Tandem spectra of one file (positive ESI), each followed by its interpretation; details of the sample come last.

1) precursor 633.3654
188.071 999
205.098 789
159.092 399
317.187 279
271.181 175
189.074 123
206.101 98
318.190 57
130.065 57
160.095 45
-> Composition C36H49N4O6+; not identified further. (p = 0.98). It comes off at 5.7 min.
Peaks:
317.187 C18H25N2O3+
271.181 C17H23N2O+
205.098 C11H13N2O2+
188.071 C11H10NO2+
159.092 C10H11N2+
130.065 C9H8N+
Candidates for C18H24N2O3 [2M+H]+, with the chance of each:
13% Trp-C7:0, CCCCCCC(=O)NC(Cc1c[nH]c2ccccc12)C(=O)O (in silico)
6% CC(C)C(C)CC(=O)NC(Cc1c[nH]c2ccccc12)C(=O)O
3% CC(C)CCCC(=O)NC(Cc1c[nH]c2ccccc12)C(=O)O (in silico)
78% something else

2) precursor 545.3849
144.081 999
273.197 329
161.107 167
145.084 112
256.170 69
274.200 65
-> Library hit: C7:0 Tryptamine; C17H24N2O; [2M+H]+; CCCCCCC(=O)NCCc1c[nH]c2ccccc12. It comes off at 6.3 min.
Peaks:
273.197 C17H25N2O+
256.170 C17H22NO+
161.107 C10H13N2+ from *NCCc1c[nH]c2ccccc12
144.081 C10H10N+ from *CCc1c[nH]c2ccccc12

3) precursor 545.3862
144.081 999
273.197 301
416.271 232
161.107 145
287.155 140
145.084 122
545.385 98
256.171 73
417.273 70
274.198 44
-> Formula only (level 4): ion C34H49N4O2+; adduct uncertain. It comes off at 7.8 min.
Peaks:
545.385 precursor
416.271 C29H36O2+•
287.155 C20H19N2+
273.197 C17H25N2O+
161.107 C10H13N2+
144.081 C10H10N+

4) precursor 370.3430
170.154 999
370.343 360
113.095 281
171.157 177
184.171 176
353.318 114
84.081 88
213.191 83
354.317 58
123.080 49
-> Ion C21H44N3O2+, likely [M+H]+ of C21H43N3O2; structure open. (p = 0.97). It comes off at 7.4 min.
Peaks:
370.343 precursor
170.154 C10H20NO+
123.080 C8H11O+
84.081 C5H10N+
Candidates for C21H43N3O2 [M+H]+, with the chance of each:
14% CCCCCCC(=O)NCCCCNCCCNC(=O)CCCCCC (in silico)
86% something else

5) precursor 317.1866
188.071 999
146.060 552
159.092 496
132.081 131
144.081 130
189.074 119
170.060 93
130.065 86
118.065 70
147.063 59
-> Composition C18H25N2O3+; not identified further. Likely class: Carboxylic acids and derivatives. (p = 1.00). It comes off at 5.7 min.
Peaks:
188.071 C11H10NO2+
170.060 C11H8NO+
159.092 C10H11N2+
146.060 C9H8NO+
144.081 C10H10N+
132.081 C9H10N+
130.065 C9H8N+
118.065 C8H8N+

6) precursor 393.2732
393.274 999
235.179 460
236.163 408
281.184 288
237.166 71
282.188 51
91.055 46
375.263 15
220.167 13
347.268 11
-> Ion C20H38N2NaO4+, likely [M+Na]+ of C20H38N2O4; structure open. (p = 0.96). It comes off at 6.1 min.
Peaks:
393.274 precursor
281.184 C13H26N2NaO3+
236.163 C12H23NNaO2+
235.179 C12H24N2NaO+
91.055 C7H7+
Candidates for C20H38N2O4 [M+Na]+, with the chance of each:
19% CCCCCCC(=O)NCCCCC(NC(=O)CCCCCC)C(=O)O (in silico)
81% something else

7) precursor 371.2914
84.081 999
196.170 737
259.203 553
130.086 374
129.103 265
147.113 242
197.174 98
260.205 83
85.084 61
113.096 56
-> Composition C20H39N2O4+; not identified further. (p = 1.00). It comes off at 6.0 min.
Peaks:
259.203 C13H27N2O3+
196.170 C12H22NO+
147.113 C6H15N2O2+
130.086 C6H12NO2+
129.103 C6H13N2O+
113.096 C7H13O+
84.081 C5H10N+

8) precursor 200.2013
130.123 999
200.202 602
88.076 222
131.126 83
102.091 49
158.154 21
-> Ion C12H26NO+, likely [M+H]+ of C12H25NO; structure open. (p = 1.00). It comes off at 6.4 min.
Peaks:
200.202 precursor
130.123 C7H16NO+
102.091 C5H12NO+
88.076 C4H10NO+
Candidates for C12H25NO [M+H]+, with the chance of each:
9% N-(2-methylbutyl)heptanamide, CCCCCCC(=O)NCC(C)CC
7% 3-methylbutan-1-amine heptanoyl chloride, CCCCCCC(=O)NCCC(C)C
4% amylamine-C7:0, CCCCCCC(=O)NCCCCC
80% something else

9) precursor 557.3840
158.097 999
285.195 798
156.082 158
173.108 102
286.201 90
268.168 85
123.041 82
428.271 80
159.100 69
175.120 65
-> Unassigned. It comes off at 7.6 min.

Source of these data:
Mass spectrometer: maXis
Material: synthetic N-acyl amide mixture from C7:0 fatty acid
Run type: standard
Method: LC-MS/MS positive mode, maXis Q-ToF
Study: Synthetic mixtures of acyl amides
Keywords: acyl amides, lipid
Accession: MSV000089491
